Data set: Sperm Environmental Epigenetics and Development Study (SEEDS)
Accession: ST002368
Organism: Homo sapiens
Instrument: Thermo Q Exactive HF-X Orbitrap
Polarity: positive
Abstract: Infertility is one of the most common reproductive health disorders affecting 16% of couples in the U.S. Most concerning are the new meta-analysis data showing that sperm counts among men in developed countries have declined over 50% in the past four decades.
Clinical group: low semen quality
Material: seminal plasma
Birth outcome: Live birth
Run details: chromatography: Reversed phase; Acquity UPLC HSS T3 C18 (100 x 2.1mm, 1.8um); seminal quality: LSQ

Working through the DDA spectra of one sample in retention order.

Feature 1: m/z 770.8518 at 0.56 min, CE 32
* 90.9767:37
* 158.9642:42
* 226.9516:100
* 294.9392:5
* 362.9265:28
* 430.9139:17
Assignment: Unknown.

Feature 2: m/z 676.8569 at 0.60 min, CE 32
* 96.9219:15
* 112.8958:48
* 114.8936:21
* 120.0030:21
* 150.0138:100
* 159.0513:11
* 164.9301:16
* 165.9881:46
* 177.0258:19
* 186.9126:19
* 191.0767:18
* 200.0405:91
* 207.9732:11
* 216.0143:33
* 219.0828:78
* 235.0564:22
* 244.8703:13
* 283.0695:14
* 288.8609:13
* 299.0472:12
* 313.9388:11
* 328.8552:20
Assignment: Unassigned.

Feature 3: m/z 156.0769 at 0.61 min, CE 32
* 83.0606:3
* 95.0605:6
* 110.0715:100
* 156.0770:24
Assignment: C6H9N3O2, seen as [M+H]+; assigned to histidine, NC(Cc1c[nH]cn1)C(=O)O. Likely class: Carboxylic acids and derivatives.
Peaks:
156.0770: C6H10N3O2+ precursor
110.0715: C5H8N3+ histidine immonium
95.0605: C5H7N2+
Candidates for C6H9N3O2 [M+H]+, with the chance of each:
histidine, NC(Cc1c[nH]cn1)C(=O)O 0.91
something else 0.09

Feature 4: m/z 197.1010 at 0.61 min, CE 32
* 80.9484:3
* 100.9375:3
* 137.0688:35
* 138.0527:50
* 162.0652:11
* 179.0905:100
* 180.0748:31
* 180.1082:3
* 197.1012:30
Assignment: Arginine, C6H14N4O2, [M+Na]+, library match (level 2). SMILES N=C(N)NCCCC(N)C(=O)O. Class: Organic acids and derivatives > Carboxylic acids and derivatives.
Peaks:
197.1012: C6H14N4NaO2+ precursor
180.0748: C6H11N3NaO2+
179.0905: C6H12N4NaO+
138.0527: C5H9NNaO2+
137.0688: C5H10N2NaO+

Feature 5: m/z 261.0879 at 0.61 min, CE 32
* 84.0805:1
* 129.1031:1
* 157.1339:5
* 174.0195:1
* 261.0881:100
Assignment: C8H18N2O4S, seen as [M+Na]+; assigned to 4-(2-Hydroxyethyl)-1-piperazineethanesulfonic acid, O=S(=O)(O)CCN1CCN(CCO)CC1. Likely class: Diazinanes.
Peaks:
261.0881: C8H18N2NaO4S+ precursor
174.0195: C4H9NNaO3S+
157.1339: C8H17N2O+ (*CCN1CCN(CCO)CC1)
129.1031: C6H13N2O+ (*N1CCN(CCO)CC1)
84.0805: C5H10N+
Candidates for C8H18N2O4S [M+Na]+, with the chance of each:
4-(2-Hydroxyethyl)-1-piperazineethanesulfonic acid, O=S(=O)(O)CCN1CCN(CCO)CC1 0.93
something else 0.07

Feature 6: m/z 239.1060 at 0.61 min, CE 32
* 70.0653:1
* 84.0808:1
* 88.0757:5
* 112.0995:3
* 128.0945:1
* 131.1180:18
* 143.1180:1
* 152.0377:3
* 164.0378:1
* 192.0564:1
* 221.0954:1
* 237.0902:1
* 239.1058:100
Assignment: 4-(2-Hydroxyethyl)-1-piperazineethanesulfonic acid, C8H18N2O4S, [M+H]+, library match (level 2). SMILES O=S(=O)([O-])CCN1CC[NH+](CCO)CC1. Class: Organoheterocyclic compounds > Diazinanes.
Peaks:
239.1058: C8H19N2O4S+ precursor
221.0954: C8H17N2O3S+
164.0378: C5H10NO3S+
152.0377: C4H10NO3S+
143.1180: C7H15N2O+
131.1180: C6H15N2O+
88.0757: C4H10NO+
84.0808: C5H10N+
70.0653: C4H8N+

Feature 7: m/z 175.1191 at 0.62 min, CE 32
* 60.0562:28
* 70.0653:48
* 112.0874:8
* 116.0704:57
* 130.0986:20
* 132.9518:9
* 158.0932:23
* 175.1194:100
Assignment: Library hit: Arginine; C6H14N4O2; [M+H]+; N=C(N)NCCCC(N)C(=O)O. Class: Carboxylic acids and derivatives.
Peaks:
175.1194: C6H15N4O2+ precursor
158.0932: C6H12N3O2+
130.0986: C5H12N3O+
116.0704: C5H10NO2+ (*CCCC(N)C(=O)O)
112.0874: C5H10N3+
70.0653: C4H8N+

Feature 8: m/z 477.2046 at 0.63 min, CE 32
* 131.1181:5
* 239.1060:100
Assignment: Ion formula C16H37N4O8S2+; adduct and structure open. Likely class: Diazinanes.
Peaks:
131.1181: C6H15N2O+

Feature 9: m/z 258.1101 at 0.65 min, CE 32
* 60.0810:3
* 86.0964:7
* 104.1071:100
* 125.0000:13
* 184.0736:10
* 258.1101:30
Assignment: Level 2: Glycero-3-phosphocholine | C8H20NO6P | [M+H]+ | C[N+](C)(C)CCOP(=O)([O-])OCC(O)CO No standard was run, so an isomer is possible. Belongs to Lipids and lipid-like molecules / Glycerophospholipids.
Peaks:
258.1101: C8H21NO6P+ precursor
184.0736: C5H15NO4P+
125.0000: C2H6O4P+
104.1071: C5H14NO+
86.0964: C5H12N+
60.0810: C3H10N+

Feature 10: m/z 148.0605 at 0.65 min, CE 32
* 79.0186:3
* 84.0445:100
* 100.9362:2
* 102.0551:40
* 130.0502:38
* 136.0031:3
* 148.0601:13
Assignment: C5H9NO4, seen as [M+H]+; assigned to glutamic acid, NC(CCC(=O)O)C(=O)O. Likely class: Carboxylic acids and derivatives.
Peaks:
148.0601: C5H10NO4+ precursor
130.0502: C5H8NO3+
102.0551: C4H8NO2+
84.0445: C4H6NO+
Candidates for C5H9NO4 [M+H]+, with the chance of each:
glutamic acid, NC(CCC(=O)O)C(=O)O 0.93
something else 0.07

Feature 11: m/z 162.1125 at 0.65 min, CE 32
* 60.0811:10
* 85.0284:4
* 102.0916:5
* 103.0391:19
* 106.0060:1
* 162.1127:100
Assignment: Ion formula C7H16NO3+; adduct and structure open.
Peaks:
162.1127: C7H16NO3+ precursor
103.0391: C4H7O3+
102.0916: C5H12NO+
85.0284: C4H5O2+
60.0811: C3H10N+

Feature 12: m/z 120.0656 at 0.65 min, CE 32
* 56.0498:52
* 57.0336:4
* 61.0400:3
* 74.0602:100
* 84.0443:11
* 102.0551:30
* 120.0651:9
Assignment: Ion formula C4H10NO3+; adduct and structure open. Likely class: Carboxylic acids and derivatives.
Peaks:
120.0651: C4H10NO3+ precursor
102.0551: C4H8NO2+
84.0443: C4H6NO+
74.0602: C3H8NO+
57.0336: C3H5O+
56.0498: C3H6N+
